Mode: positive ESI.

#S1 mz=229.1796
<5%: 69.0699 [C5H9+] 85.0648 [C5H9O+] 145.0859 [C7H13O3+ loss of C6H12] 164.9664. 5-25%: 57.0338 [C3H5O+] 57.0701 [C4H9+] 67.0543 [C5H7+] 71.0855 [C5H11+] 81.0699 [C6H9+] 83.0854 [C6H11+] 85.1011 [C6H13+] 95.0855 [C7H11+] 97.1011 [C7H13+] 109.1011 [C8H13+] 117.0545 [C5H9O3+] 131.0702 [C6H11O3+ loss of C7H14] 155.1430 [C10H19O+ loss of C3H6O2] 165.9622 175.1480 [C13H19+ loss of 3 H2O] 188.9783 193.1587 [C13H21O+ loss of 2 H2O]. >25%: 229.1795 [precursor].
-> Ion formula C13H25O3+; adduct and structure open. Estimated probability 1.00. Retention 8.0 min.

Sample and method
Source given for the study: built environment
Acquired on: Q Exactive
Study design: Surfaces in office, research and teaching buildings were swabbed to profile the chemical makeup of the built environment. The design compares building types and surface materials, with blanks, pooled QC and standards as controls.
Sample: method: C18 positive ESI Q Exactive Plus; material: concrete surface swab; extract: 50% ethanol; surface location: floor_lab; setting: research building
Study: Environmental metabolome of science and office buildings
